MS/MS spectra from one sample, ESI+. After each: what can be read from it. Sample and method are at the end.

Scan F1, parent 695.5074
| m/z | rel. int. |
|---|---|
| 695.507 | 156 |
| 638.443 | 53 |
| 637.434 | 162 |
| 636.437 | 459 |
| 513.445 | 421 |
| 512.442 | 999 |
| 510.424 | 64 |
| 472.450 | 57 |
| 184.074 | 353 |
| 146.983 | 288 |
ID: C37H73N2NaO6P+; most likely C37H73N2O6P as [M+Na]+. No structure assigned. Estimated probability 0.97. Retention 451 s.
Peak formulas, by exact mass: 146.983: C2H5NaO4P+ | 636.437: C34H64NNaO6P+ (C3H9N lost) | 637.434: C33H63N2NaO6P+ (C4H10 lost) | 695.507: precursor

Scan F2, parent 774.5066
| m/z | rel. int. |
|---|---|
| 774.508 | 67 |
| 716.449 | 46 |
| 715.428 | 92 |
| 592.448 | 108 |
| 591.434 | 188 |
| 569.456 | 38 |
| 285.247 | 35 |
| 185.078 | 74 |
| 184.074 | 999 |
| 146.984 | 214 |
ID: Ion formula C42H74NNaO8P+; adduct and structure open. Estimated probability 0.98. Retention 504 s.
Peak formulas, by exact mass: 715.428: C39H65NaO8P+ (C3H9N lost) | 774.508: precursor

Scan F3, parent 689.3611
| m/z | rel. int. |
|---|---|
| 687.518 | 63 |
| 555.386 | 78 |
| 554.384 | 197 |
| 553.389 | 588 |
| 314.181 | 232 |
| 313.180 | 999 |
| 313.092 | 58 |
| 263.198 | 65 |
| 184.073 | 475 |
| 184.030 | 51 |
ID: Not annotated. Retention 538 s.

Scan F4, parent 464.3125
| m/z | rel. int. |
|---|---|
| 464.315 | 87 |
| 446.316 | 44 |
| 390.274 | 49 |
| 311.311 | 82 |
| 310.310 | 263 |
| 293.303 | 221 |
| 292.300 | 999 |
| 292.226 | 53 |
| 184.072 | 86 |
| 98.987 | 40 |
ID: C23H47NO6P+; most likely C23H46NO6P as [M+H]+. No structure assigned. Estimated probability 0.96. Retention 370 s.
Ranked candidates for C23H46NO6P [M+H]+: CCCCCC=CCC=CCCCCCCCCNCCOP(=O)(O)OCC(O)CO (in silico), p=0.14 | something else, p=0.86
Peak formulas, by exact mass: 292.300: C20H38N+ (C3H9O6P lost) | 310.310: C20H40NO+ (C3H7O5P lost) | 464.315: precursor

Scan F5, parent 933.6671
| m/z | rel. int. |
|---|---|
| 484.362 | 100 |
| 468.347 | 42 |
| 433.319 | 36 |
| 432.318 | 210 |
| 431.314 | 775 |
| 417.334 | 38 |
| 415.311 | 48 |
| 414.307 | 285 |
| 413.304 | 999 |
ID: Ion formula C54H93O12+; adduct and structure open. Estimated probability 0.99. Retention 313 s.
Ranked candidates for C27H46O6 [2M+H]+: CC(CCC(O)C(C)C(=O)O)C1CCC2C3C(O)CC4CC(O)CCC4(C)C3CC(O)C12C, p=0.30 | CC(CCCC(C)(O)C(=O)O)C1CCC2C3C(O)CC4CC(O)CCC4(C)C3CC(O)C12C, p=0.08 | CC(CCCC(CO)C(=O)O)C1CCC2C3C(O)CC4CC(O)CCC4(C)C3CC(O)C12C, p=0.06 | CC(CCCC(C)C1C(O)CC2C3C(O)CC4CC(O)CCC4(C)C3CC(O)C21C)C(=O)O, p=0.04 | something else, p=0.52
Peak formulas, by exact mass: 413.304: C27H41O3+ | 431.314: C27H43O4+

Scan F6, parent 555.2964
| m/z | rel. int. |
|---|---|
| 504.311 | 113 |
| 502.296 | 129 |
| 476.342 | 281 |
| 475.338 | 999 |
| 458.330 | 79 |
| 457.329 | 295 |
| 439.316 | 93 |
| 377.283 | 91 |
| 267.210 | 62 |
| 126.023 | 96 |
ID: Ion formula C27H48NaO8S+; adduct and structure open. Estimated probability 0.99. Retention 281 s.
Peak formulas, by exact mass: 457.329: C27H46NaO4+ (H2O4S lost) | 475.338: C27H48NaO5+ (SO3 lost)

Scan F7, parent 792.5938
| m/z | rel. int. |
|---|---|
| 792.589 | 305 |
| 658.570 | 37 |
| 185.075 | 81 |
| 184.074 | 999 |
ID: [M+H]+ of PC O-38:6, C46H82NO7P (rule-based lipid annotation). Only the total of carbons and double bonds is known. Retention 541 s.
Peak formulas, by exact mass: 184.074: C5H15NO4P+ | 792.589: precursor

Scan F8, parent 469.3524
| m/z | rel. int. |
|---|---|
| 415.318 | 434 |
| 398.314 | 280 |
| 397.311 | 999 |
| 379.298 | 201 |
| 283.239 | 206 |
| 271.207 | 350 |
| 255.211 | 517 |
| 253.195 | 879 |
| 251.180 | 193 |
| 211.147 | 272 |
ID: C27H49O6+; most likely C27H48O6 as [M+H]+. No structure assigned. Estimated probability 0.98. Retention 254 s.
Ranked candidates for C27H48O6 [M+H]+: CC(C(O)CCC(C)(O)CO)C1CCC2C3C(O)CC4CC(O)CCC4(C)C3CC(O)C12C (in silico), p=0.09 | CC(C(O)CCC(CO)CO)C1CCC2C3C(O)CC4CC(O)CCC4(C)C3CC(O)C12C (in silico), p=0.04 | something else, p=0.87
Peak formulas, by exact mass: 211.147: C16H19+ | 251.180: C19H23+ | 253.195: C19H25+ | 255.211: C19H27+ | 379.298: C27H39O+ (H10O5 lost) | 397.311: C27H41O2+ (H8O4 lost)

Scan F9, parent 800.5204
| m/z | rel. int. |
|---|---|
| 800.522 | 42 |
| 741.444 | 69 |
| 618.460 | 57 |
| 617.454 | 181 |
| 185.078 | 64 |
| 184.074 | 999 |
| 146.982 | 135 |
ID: Ion formula C44H76NNaO8P+; adduct and structure open. Estimated probability 0.98. Retention 522 s.
Peak formulas, by exact mass: 146.982: C2H5NaO4P+ | 741.444: C41H67NaO8P+ (C3H9N lost) | 800.522: precursor

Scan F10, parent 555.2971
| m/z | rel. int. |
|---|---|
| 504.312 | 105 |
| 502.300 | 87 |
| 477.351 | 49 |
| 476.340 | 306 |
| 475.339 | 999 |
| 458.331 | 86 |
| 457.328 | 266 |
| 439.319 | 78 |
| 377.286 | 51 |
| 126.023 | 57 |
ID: Ion formula C27H48NaO8S+; adduct and structure open. Estimated probability 0.99. Retention 280 s.
Peak formulas, by exact mass: 457.328: C27H46NaO4+ (H2O4S lost) | 475.339: C27H48NaO5+ (SO3 lost)

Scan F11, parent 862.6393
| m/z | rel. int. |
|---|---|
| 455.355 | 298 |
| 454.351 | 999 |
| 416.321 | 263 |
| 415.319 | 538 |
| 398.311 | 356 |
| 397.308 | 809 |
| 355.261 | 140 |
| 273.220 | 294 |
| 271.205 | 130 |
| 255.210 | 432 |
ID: No annotation. Retention 299 s.

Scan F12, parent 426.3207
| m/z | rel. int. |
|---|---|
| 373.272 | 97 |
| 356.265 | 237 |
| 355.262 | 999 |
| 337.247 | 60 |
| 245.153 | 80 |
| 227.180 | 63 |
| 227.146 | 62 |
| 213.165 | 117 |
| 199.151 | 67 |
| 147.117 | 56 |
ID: [M+NH4]+ of C24H40O5: cholic acid, CC(CCC(=O)O)C1CCC2C3C(O)CC4CC(O)CCC4(C)C3CC(O)C12C, or an isomer much like it. Estimated probability 0.98. Retention 310 s.
Ranked candidates for C24H40O5 [M+NH4]+: cholic acid, CC(CCC(=O)O)C1CCC2C3C(O)CC4CC(O)CCC4(C)C3CC(O)C12C, p=0.45 | Muricholic acid, CC(CCC(=O)O)C1CCC2C3C(O)C(O)C4CC(O)CCC4(C)C3CCC12C, p=0.10 | CC(CCC(=O)O)C1C(O)CC2C3C(O)CC4CCCCC4(C)C3CC(O)C21C, p=0.07 | CC(CCC(=O)O)C1CC(O)C2C3CCC4CC(O)CCC4(C)C3C(O)CC12C, p=0.05 | 1,3,12-Trihydroxycholan-24-oic acid, CC(CCC(=O)O)C1CCC2C3CCC4CC(O)CC(O)C4(C)C3CC(O)C12C, p=0.04 | something else, p=0.29
Peak formulas, by exact mass: 147.117: C11H15+ | 199.151: C15H19+ | 213.165: C16H21+ | 227.146: C16H19O+ (C8H25NO4 lost) | 227.180: C17H23+ (C7H21NO5 lost) | 355.262: C24H35O2+ (H9NO3 lost)

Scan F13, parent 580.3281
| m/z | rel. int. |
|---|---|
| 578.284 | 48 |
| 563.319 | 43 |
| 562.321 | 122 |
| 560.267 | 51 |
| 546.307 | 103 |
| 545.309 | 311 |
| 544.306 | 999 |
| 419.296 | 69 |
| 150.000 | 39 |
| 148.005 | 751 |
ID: C29H51NNaO7S+; most likely C29H51NO7S as [M+Na]+. No structure assigned. Estimated probability 0.96. Retention 287 s.
Peak formulas, by exact mass: 148.005: C2H7NNaO3S+ | 562.321: C29H49NNaO6S+ (H2O lost)

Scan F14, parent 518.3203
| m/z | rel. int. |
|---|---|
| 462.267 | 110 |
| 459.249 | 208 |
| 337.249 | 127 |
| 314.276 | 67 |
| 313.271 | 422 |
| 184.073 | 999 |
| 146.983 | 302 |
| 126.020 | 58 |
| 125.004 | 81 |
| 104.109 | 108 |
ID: Ion formula C24H50NNaO7P+; adduct and structure open. Class: Glycerophospholipids. Estimated probability 1.00. Retention 349 s.
Peak formulas, by exact mass: 104.109: C5H14NO+ | 126.020: C5H4NO3+ | 146.983: C2H5NaO4P+ | 459.249: C21H41NaO7P+ (C3H9N lost)

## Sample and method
Source given for the study: animalia
Mass spectrometer: maXis
Preparation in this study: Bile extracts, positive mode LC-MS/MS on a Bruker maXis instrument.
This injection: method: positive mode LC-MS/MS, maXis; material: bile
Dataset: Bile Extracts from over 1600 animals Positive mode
